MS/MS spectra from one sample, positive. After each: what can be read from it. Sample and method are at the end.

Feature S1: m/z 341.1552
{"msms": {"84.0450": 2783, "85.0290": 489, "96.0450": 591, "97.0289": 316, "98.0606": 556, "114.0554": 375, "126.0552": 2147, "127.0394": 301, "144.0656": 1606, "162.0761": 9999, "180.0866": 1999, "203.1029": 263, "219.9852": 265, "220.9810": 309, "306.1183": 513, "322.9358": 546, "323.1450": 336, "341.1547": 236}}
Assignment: Likely formula C12H24N2O9 ([M+H]+, ion C12H25N2O9+). Observed at 0.5 min.
Peak formulas, by exact mass: 84.0450 C4H6NO+; 85.0290 C4H5O2+; 96.0450 C5H6NO+; 98.0606 C5H8NO+; 126.0552 C6H8NO2+; 144.0656 C6H10NO3+; 162.0761 C6H12NO4+; 180.0866 C6H14NO5+; 306.1183 C12H20NO8+; 341.1547 C12H25N2O9+ (precursor)

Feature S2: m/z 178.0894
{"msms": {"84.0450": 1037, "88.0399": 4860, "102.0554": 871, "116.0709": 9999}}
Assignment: Ion formula C7H16NO2S+; adduct and structure open. Observed at 0.6 min.
Peak formulas, by exact mass: 84.0450 C4H6NO+; 88.0399 C3H6NO2+; 102.0554 C4H8NO2+; 116.0709 C5H10NO2+
Structure candidates for C7H16NO2S [M]+, most likely first: 0.31 (3-amino-4-methoxy-4-oxobutyl)-dimethylsulfanium, COC(=O)C(N)CC[S+](C)C; 0.69 none of these

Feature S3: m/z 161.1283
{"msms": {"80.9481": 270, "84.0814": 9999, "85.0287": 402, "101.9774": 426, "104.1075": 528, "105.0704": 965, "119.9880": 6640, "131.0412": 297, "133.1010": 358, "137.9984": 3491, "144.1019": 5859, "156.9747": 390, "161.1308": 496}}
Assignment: Ion formula C7H17N2O2+; adduct and structure open. Observed at 0.6 min.
Peak formulas, by exact mass: 84.0814 C5H10N+; 85.0287 C4H5O2+; 104.1075 C5H14NO+; 144.1019 C7H14NO2+; 161.1308 C7H17N2O2+ (precursor)

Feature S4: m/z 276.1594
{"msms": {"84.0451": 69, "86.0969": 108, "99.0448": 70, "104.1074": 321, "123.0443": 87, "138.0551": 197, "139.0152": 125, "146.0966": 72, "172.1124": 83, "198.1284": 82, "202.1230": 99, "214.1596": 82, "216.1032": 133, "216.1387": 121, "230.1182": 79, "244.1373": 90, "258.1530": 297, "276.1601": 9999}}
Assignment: Ion formula C16H22NO3+; adduct and structure open. Observed at 0.7 min.
Peak formulas, by exact mass: 84.0451 C4H6NO+; 86.0969 C5H12N+; 99.0448 C5H7O2+; 104.1074 C5H14NO+; 123.0443 C7H7O2+; 138.0551 C7H8NO2+; 146.0966 C10H12N+; 172.1124 C12H14N+; 198.1284 C14H16N+; 202.1230 C13H16NO+; 214.1596 C15H20N+; 216.1032 C13H14NO2+; 216.1387 C14H18NO+; 230.1182 C14H16NO2+; 276.1601 C16H22NO3+ (precursor)

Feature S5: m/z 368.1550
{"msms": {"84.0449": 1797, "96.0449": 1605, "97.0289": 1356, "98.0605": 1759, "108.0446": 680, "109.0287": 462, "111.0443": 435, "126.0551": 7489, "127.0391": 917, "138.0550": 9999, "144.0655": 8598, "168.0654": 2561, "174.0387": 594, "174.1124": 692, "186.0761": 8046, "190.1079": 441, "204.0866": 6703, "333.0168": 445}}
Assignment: Likely formula C14H25NO10 ([M+H]+, ion C14H26NO10+). Observed at 0.8 min.
Peak formulas, by exact mass: 84.0449 C4H6NO+; 96.0449 C5H6NO+; 97.0289 C5H5O2+; 98.0605 C5H8NO+; 108.0446 C6H6NO+; 109.0287 C6H5O2+; 111.0443 C6H7O2+; 126.0551 C6H8NO2+; 127.0391 C6H7O3+; 138.0550 C7H8NO2+; 144.0655 C6H10NO3+; 168.0654 C8H10NO3+; 174.1124 C8H16NO3+; 186.0761 C8H12NO4+; 190.1079 C8H16NO4+; 204.0866 C8H14NO5+

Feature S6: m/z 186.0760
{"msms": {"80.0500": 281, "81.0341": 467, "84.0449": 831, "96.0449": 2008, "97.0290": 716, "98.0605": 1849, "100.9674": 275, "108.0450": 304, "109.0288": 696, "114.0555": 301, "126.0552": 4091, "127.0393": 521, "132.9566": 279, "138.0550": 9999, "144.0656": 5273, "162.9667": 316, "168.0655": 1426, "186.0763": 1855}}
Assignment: Ion formula C8H12NO4+; adduct and structure open. Likely class: Organooxygen compounds. Possibly formed in the source. Observed at 0.8 min.
Peak formulas, by exact mass: 81.0341 C5H5O+; 84.0449 C4H6NO+; 96.0449 C5H6NO+; 97.0290 C5H5O2+; 98.0605 C5H8NO+; 109.0288 C6H5O2+; 126.0552 C6H8NO2+; 127.0393 C6H7O3+; 138.0550 C7H8NO2+; 144.0656 C6H10NO3+; 168.0655 C8H10NO3+; 186.0763 C8H12NO4+ (precursor)

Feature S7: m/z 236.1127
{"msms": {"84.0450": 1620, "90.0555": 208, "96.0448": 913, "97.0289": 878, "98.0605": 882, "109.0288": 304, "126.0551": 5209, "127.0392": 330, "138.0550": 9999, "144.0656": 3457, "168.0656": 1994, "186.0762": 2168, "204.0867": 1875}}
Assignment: C9H17NO6, seen as [M+H]+. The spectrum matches Methyl 2-acetamido-2-deoxy-beta-D-glucopyranoside, COC1OC(CO)C(O)C(O)C1NC(C)=O (MSI level 2). Class: Organic oxygen compounds / Organooxygen compounds. Observed at 0.8 min.
Peak formulas, by exact mass: 84.0450 C4H6NO+; 96.0448 C5H6NO+; 126.0551 C6H8NO2+; 138.0550 C7H8NO2+; 144.0656 C6H10NO3+; 168.0656 C8H10NO3+; 186.0762 C8H12NO4+; 204.0867 C8H14NO5+ HexNAc oxonium

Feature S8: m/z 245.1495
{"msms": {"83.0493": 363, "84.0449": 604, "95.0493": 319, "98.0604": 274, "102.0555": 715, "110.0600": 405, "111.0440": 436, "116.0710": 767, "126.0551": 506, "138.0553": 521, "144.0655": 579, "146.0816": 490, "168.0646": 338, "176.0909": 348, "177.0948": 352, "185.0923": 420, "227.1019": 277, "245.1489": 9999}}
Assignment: Ion formula C11H21N2O4+; adduct and structure open. Observed at 0.9 min.
Peak formulas, by exact mass: 83.0493 C5H7O+; 84.0449 C4H6NO+; 95.0493 C6H7O+; 98.0604 C5H8NO+; 102.0555 C4H8NO2+; 110.0600 C6H8NO+; 111.0440 C6H7O2+; 116.0710 C5H10NO2+; 126.0551 C6H8NO2+; 144.0655 C6H10NO3+; 146.0816 C6H12NO3+; 185.0923 C8H13N2O3+; 245.1489 C11H21N2O4+ (precursor)

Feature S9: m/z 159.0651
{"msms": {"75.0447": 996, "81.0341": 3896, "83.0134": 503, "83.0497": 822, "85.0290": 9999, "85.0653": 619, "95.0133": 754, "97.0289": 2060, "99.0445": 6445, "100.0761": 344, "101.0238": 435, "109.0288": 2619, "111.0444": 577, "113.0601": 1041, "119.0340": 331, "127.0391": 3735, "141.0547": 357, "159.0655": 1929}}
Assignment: Ion formula C7H11O4+; adduct and structure open. Possibly formed in the source. Observed at 1.0 min.
Peak formulas, by exact mass: 75.0447 C3H7O2+; 81.0341 C5H5O+; 83.0134 C4H3O2+; 83.0497 C5H7O+; 85.0290 C4H5O2+; 85.0653 C5H9O+; 95.0133 C5H3O2+; 97.0289 C5H5O2+; 99.0445 C5H7O2+; 101.0238 C4H5O3+; 109.0288 C6H5O2+; 111.0444 C6H7O2+; 113.0601 C6H9O2+; 127.0391 C6H7O3+; 159.0655 C7H11O4+ (precursor)

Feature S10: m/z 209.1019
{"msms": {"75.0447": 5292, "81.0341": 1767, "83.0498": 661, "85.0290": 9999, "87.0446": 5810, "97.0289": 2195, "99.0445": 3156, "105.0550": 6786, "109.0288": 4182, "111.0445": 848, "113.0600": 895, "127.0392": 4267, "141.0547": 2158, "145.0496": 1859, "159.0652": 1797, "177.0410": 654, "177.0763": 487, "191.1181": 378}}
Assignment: Ion formula C8H17O6+; adduct and structure open. Observed at 1.0 min.
Peak formulas, by exact mass: 75.0447 C3H7O2+; 81.0341 C5H5O+; 83.0498 C5H7O+; 85.0290 C4H5O2+; 87.0446 C4H7O2+; 97.0289 C5H5O2+; 99.0445 C5H7O2+; 105.0550 C4H9O3+; 109.0288 C6H5O2+; 111.0445 C6H7O2+; 113.0600 C6H9O2+; 127.0392 C6H7O3+; 141.0547 C7H9O3+; 145.0496 C6H9O4+; 159.0652 C7H11O4+; 177.0763 C7H13O5+

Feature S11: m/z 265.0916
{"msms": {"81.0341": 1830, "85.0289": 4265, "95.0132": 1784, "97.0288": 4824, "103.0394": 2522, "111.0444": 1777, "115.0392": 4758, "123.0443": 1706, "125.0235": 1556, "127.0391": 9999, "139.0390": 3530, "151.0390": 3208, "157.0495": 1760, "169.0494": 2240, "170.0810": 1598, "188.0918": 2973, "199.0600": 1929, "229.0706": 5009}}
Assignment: Ion formula C10H17O8+; adduct and structure open. Observed at 1.0 min.
Peak formulas, by exact mass: 81.0341 C5H5O+; 85.0289 C4H5O2+; 95.0132 C5H3O2+; 97.0288 C5H5O2+; 103.0394 C4H7O3+; 111.0444 C6H7O2+; 115.0392 C5H7O3+; 123.0443 C7H7O2+; 125.0235 C6H5O3+; 127.0391 C6H7O3+; 139.0390 C7H7O3+; 151.0390 C8H7O3+; 157.0495 C7H9O4+; 169.0494 C8H9O4+; 199.0600 C9H11O5+; 229.0706 C10H13O6+

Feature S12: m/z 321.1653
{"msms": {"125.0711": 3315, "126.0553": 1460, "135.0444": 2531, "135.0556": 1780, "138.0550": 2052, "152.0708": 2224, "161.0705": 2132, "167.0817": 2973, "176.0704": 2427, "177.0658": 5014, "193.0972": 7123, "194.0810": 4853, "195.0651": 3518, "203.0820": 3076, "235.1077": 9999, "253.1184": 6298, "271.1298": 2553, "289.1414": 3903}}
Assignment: Likely formula C13H24N2O7 ([M+H]+, ion C13H25N2O7+). Observed at 1.2 min.
Peak formulas, by exact mass: 125.0711 C6H9N2O+; 126.0553 C6H8NO2+; 135.0444 C8H7O2+; 135.0556 C7H7N2O+; 138.0550 C7H8NO2+; 152.0708 C8H10NO2+; 161.0705 C9H9N2O+; 167.0817 C8H11N2O2+; 176.0704 C10H10NO2+; 193.0972 C10H13N2O2+; 194.0810 C10H12NO3+; 195.0651 C10H11O4+; 203.0820 C11H11N2O2+; 235.1077 C12H15N2O3+; 253.1184 C12H17N2O4+; 271.1298 C12H19N2O5+

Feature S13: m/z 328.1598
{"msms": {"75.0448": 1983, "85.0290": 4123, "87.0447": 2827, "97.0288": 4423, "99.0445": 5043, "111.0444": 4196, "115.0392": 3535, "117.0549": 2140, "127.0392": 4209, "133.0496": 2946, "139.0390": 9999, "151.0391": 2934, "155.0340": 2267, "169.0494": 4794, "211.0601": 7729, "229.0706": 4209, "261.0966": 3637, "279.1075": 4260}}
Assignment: Likely formula C12H22O9 ([M+NH4]+, ion C12H26NO9+). Likely class: Organooxygen compounds. Observed at 1.4 min.
Peak formulas, by exact mass: 75.0448 C3H7O2+; 85.0290 C4H5O2+; 87.0447 C4H7O2+; 97.0288 C5H5O2+; 99.0445 C5H7O2+; 111.0444 C6H7O2+; 115.0392 C5H7O3+; 117.0549 C5H9O3+; 127.0392 C6H7O3+; 133.0496 C5H9O4+; 139.0390 C7H7O3+; 151.0391 C8H7O3+; 155.0340 C7H7O4+; 169.0494 C8H9O4+; 211.0601 C10H11O5+; 229.0706 C10H13O6+; 279.1075 C11H19O8+

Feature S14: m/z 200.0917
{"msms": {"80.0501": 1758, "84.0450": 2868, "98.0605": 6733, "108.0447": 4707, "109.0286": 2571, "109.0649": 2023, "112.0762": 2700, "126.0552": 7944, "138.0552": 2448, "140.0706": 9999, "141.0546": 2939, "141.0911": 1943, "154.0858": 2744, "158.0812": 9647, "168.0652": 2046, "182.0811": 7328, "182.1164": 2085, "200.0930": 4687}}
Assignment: Ion formula C9H14NO4+; adduct and structure open. Observed at 1.7 min.
Peak formulas, by exact mass: 80.0501 C5H6N+; 84.0450 C4H6NO+; 98.0605 C5H8NO+; 108.0447 C6H6NO+; 109.0286 C6H5O2+; 109.0649 C7H9O+; 112.0762 C6H10NO+; 126.0552 C6H8NO2+; 138.0552 C7H8NO2+; 140.0706 C7H10NO2+; 141.0546 C7H9O3+; 141.0911 C8H13O2+; 154.0858 C8H12NO2+; 158.0812 C7H12NO3+; 168.0652 C8H10NO3+; 182.0811 C9H12NO3+; 200.0930 C9H14NO4+ (precursor)

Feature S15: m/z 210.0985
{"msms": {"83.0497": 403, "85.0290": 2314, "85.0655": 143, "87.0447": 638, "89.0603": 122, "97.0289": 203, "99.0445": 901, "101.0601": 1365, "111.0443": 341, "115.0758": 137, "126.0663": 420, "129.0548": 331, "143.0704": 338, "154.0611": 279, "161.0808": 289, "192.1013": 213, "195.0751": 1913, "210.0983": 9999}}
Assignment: Likely formula C8H11N5O2 ([M+H]+, ion C8H12N5O2+). Observed at 1.8 min.
Peak formulas, by exact mass: 83.0497 C5H7O+; 85.0290 C4H5O2+; 85.0655 C5H9O+; 87.0447 C4H7O2+; 97.0289 C5H5O2+; 99.0445 C5H7O2+; 101.0601 C5H9O2+; 126.0663 C5H8N3O+; 154.0611 C6H8N3O2+; 195.0751 C7H9N5O2+•; 210.0983 C8H12N5O2+ (precursor)

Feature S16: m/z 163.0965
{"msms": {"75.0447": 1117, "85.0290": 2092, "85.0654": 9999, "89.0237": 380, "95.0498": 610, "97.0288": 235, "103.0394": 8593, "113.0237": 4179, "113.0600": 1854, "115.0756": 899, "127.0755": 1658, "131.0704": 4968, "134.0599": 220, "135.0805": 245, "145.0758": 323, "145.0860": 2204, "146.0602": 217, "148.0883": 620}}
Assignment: Ion formula C7H15O4+; adduct and structure open. Observed at 1.9 min.
Peak formulas, by exact mass: 75.0447 C3H7O2+; 85.0290 C4H5O2+; 85.0654 C5H9O+; 95.0498 C6H7O+; 103.0394 C4H7O3+; 113.0600 C6H9O2+; 115.0756 C6H11O2+; 127.0755 C7H11O2+; 131.0704 C6H11O3+; 145.0860 C7H13O3+

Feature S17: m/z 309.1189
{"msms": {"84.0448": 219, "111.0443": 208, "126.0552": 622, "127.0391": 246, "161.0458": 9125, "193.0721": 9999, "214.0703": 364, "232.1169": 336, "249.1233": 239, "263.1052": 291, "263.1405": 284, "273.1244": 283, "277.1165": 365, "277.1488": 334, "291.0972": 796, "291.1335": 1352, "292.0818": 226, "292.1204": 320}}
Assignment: Likely formula C13H16N4O5 ([M+H]+, ion C13H17N4O5+). Likely class: Purine nucleosides. Observed at 2.0 min.
Peak formulas, by exact mass: 126.0552 C6H8NO2+; 193.0721 C8H9N4O2+
Structure candidates for C13H16N4O5 [M+H]+, most likely first: 0.15 COC(=O)c1cn(C2CC(O)C(CO)O2)c2ncnc(N)c12 (in silico); 0.85 none of these

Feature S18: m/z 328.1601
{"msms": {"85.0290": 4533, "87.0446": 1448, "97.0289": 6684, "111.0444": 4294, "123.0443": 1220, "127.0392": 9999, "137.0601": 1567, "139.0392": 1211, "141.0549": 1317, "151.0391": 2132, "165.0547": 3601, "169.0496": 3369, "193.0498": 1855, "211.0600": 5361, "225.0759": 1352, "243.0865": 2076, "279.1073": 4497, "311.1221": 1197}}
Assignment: Likely formula C12H22O9 ([M+NH4]+, ion C12H26NO9+). Likely class: Organooxygen compounds. Observed at 2.0 min.
Peak formulas, by exact mass: 85.0290 C4H5O2+; 87.0446 C4H7O2+; 97.0289 C5H5O2+; 111.0444 C6H7O2+; 123.0443 C7H7O2+; 127.0392 C6H7O3+; 137.0601 C8H9O2+; 139.0392 C7H7O3+; 141.0549 C7H9O3+; 151.0391 C8H7O3+; 165.0547 C9H9O3+; 169.0496 C8H9O4+; 211.0600 C10H11O5+; 225.0759 C11H13O5+; 243.0865 C11H15O6+; 279.1073 C11H19O8+

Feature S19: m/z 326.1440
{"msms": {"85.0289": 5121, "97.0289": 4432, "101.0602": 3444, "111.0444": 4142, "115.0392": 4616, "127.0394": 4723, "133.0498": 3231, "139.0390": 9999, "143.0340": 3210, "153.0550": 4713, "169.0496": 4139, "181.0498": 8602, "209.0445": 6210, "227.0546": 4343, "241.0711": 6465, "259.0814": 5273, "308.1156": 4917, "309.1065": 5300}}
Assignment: Ion formula C12H24NO9+; adduct and structure open. Observed at 2.1 min.
Peak formulas, by exact mass: 85.0289 C4H5O2+; 97.0289 C5H5O2+; 101.0602 C5H9O2+; 111.0444 C6H7O2+; 115.0392 C5H7O3+; 127.0394 C6H7O3+; 133.0498 C5H9O4+; 139.0390 C7H7O3+; 143.0340 C6H7O4+; 153.0550 C8H9O3+; 169.0496 C8H9O4+; 181.0498 C9H9O4+; 209.0445 C10H9O5+; 241.0711 C11H13O6+; 259.0814 C11H15O7+

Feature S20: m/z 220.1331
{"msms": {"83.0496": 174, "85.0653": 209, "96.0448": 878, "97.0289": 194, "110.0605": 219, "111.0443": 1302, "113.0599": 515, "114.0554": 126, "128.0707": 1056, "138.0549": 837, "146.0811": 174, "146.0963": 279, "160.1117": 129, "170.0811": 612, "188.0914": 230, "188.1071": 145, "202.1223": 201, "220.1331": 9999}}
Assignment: Likely formula C13H17NO2 ([M+H]+, ion C13H18NO2+). Observed at 2.1 min.
Peak formulas, by exact mass: 83.0496 C5H7O+; 85.0653 C5H9O+; 96.0448 C5H6NO+; 97.0289 C5H5O2+; 110.0605 C6H8NO+; 111.0443 C6H7O2+; 113.0599 C6H9O2+; 114.0554 C5H8NO2+; 128.0707 C6H10NO2+; 138.0549 C7H8NO2+; 146.0963 C10H12N+; 160.1117 C11H14N+; 188.1071 C12H14NO+; 202.1223 C13H16NO+; 220.1331 C13H18NO2+ (precursor)

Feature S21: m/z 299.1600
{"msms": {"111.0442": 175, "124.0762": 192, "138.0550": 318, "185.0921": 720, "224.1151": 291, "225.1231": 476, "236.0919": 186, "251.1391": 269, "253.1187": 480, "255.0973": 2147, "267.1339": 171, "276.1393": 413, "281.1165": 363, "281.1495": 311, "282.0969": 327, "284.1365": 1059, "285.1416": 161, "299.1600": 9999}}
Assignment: Likely formula C14H22N2O5 ([M+H]+, ion C14H23N2O5+). Observed at 2.1 min.
Peak formulas, by exact mass: 111.0442 C6H7O2+; 124.0762 C7H10NO+; 138.0550 C7H8NO2+; 185.0921 C8H13N2O3+; 225.1231 C11H17N2O3+; 236.0919 C12H14NO4+; 251.1391 C13H19N2O3+; 253.1187 C12H17N2O4+; 255.0973 C11H15N2O5+; 267.1339 C13H19N2O4+; 281.1495 C14H21N2O4+; 284.1365 C13H20N2O5+•; 299.1600 C14H23N2O5+ (precursor)

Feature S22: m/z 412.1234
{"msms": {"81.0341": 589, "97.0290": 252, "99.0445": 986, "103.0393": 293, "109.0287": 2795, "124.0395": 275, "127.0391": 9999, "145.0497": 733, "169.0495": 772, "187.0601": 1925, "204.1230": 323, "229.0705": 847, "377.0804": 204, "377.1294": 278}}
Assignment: Ion formula C18H22NO10+; adduct and structure open. Observed at 2.2 min.
Peak formulas, by exact mass: 81.0341 C5H5O+; 99.0445 C5H7O2+; 109.0287 C6H5O2+; 127.0391 C6H7O3+; 145.0497 C6H9O4+; 169.0495 C8H9O4+; 187.0601 C8H11O5+; 229.0705 C10H13O6+

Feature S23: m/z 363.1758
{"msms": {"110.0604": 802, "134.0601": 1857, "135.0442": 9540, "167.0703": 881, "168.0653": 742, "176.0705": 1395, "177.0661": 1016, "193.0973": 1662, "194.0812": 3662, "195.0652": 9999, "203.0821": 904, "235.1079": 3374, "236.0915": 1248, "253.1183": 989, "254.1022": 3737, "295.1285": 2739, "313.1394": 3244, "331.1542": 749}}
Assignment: Likely formula C15H26N2O8 ([M+H]+, ion C15H27N2O8+). Likely class: Organooxygen compounds. Observed at 2.2 min.
Peak formulas, by exact mass: 110.0604 C6H8NO+; 134.0601 C8H8NO+; 135.0442 C8H7O2+; 167.0703 C9H11O3+; 168.0653 C8H10NO3+; 176.0705 C10H10NO2+; 177.0661 C9H9N2O2+; 193.0973 C10H13N2O2+; 194.0812 C10H12NO3+; 195.0652 C10H11O4+; 235.1079 C12H15N2O3+; 236.0915 C12H14NO4+; 253.1183 C12H17N2O4+; 254.1022 C12H16NO5+; 313.1394 C14H21N2O6+
Structure candidates for C15H26N2O8 [M+H]+, most likely first: 0.14 COC(=O)C1(OC)CC(O)C(NC(C)=O)C(C(NC(C)=O)C(C)O)O1 (in silico); 0.86 none of these

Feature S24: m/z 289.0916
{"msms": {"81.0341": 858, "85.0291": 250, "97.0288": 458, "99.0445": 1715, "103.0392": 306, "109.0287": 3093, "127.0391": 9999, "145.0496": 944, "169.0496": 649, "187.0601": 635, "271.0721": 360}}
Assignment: Ion formula C12H17O8+; adduct and structure open. Observed at 2.3 min.
Peak formulas, by exact mass: 81.0341 C5H5O+; 97.0288 C5H5O2+; 99.0445 C5H7O2+; 109.0287 C6H5O2+; 127.0391 C6H7O3+; 145.0496 C6H9O4+; 169.0496 C8H9O4+; 187.0601 C8H11O5+

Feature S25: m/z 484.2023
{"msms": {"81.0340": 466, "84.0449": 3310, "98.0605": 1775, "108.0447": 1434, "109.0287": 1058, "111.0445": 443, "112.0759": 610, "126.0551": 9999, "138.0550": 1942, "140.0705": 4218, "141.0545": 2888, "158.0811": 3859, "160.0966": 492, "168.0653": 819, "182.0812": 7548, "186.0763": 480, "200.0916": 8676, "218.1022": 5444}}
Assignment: Likely formula C19H33NO13 ([M+H]+, ion C19H34NO13+). Likely class: Organooxygen compounds. Observed at 2.3 min.
Peak formulas, by exact mass: 81.0340 C5H5O+; 84.0449 C4H6NO+; 98.0605 C5H8NO+; 108.0447 C6H6NO+; 109.0287 C6H5O2+; 111.0445 C6H7O2+; 112.0759 C6H10NO+; 126.0551 C6H8NO2+; 138.0550 C7H8NO2+; 140.0705 C7H10NO2+; 141.0545 C7H9O3+; 158.0811 C7H12NO3+; 160.0966 C7H14NO3+; 168.0653 C8H10NO3+; 182.0812 C9H12NO3+; 186.0763 C8H12NO4+; 200.0916 C9H14NO4+; 218.1022 C9H16NO5+

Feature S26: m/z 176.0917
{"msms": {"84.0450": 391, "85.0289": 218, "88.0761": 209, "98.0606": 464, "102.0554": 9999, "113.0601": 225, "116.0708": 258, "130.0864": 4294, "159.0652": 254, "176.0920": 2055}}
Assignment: Ion formula C7H14NO4+; adduct and structure open. Likely class: Carboxylic acids and derivatives. Observed at 2.3 min.
Peak formulas, by exact mass: 98.0606 C5H8NO+; 102.0554 C4H8NO2+; 130.0864 C6H12NO2+; 176.0920 C7H14NO4+ (precursor)

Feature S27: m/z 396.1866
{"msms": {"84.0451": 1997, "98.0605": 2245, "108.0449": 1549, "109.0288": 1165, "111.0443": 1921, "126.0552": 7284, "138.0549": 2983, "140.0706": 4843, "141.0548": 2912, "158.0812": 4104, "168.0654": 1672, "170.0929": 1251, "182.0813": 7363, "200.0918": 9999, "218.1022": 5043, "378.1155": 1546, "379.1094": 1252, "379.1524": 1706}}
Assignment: Likely formula C16H29NO10 ([M+H]+, ion C16H30NO10+). Likely class: Organooxygen compounds. Observed at 2.5 min.
Peak formulas, by exact mass: 84.0451 C4H6NO+; 98.0605 C5H8NO+; 108.0449 C6H6NO+; 109.0288 C6H5O2+; 111.0443 C6H7O2+; 126.0552 C6H8NO2+; 138.0549 C7H8NO2+; 140.0706 C7H10NO2+; 141.0548 C7H9O3+; 158.0812 C7H12NO3+; 168.0654 C8H10NO3+; 182.0813 C9H12NO3+; 200.0918 C9H14NO4+; 218.1022 C9H16NO5+

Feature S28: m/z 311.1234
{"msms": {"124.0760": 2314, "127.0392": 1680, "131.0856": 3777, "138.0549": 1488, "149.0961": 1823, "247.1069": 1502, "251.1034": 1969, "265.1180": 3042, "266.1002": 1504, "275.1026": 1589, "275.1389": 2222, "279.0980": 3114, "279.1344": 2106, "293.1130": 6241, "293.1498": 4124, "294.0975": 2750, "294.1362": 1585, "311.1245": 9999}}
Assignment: Ion formula C14H19N2O6+; adduct and structure open. Observed at 2.5 min.
Peak formulas, by exact mass: 124.0760 C7H10NO+; 127.0392 C6H7O3+; 131.0856 C10H11+; 138.0549 C7H8NO2+; 149.0961 C10H13O+; 251.1034 C12H15N2O4+; 265.1180 C13H17N2O4+; 275.1026 C14H15N2O4+; 279.0980 C13H15N2O5+; 293.1130 C14H17N2O5+; 294.0975 C14H16NO6+; 311.1245 C14H19N2O6+ (precursor)

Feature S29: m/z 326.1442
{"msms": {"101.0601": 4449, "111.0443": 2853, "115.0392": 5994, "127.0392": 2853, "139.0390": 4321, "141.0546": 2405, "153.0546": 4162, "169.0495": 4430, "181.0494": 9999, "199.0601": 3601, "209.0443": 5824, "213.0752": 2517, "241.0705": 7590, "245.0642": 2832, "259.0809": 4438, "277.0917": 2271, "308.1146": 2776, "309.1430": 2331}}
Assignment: Ion formula C12H24NO9+; adduct and structure open. Observed at 2.6 min.
Peak formulas, by exact mass: 101.0601 C5H9O2+; 111.0443 C6H7O2+; 115.0392 C5H7O3+; 127.0392 C6H7O3+; 139.0390 C7H7O3+; 141.0546 C7H9O3+; 153.0546 C8H9O3+; 169.0495 C8H9O4+; 181.0494 C9H9O4+; 199.0601 C9H11O5+; 209.0443 C10H9O5+; 241.0705 C11H13O6+; 277.0917 C11H17O8+

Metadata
Source given for the study: environmental samples
MS platform: Q Exactive
Sample: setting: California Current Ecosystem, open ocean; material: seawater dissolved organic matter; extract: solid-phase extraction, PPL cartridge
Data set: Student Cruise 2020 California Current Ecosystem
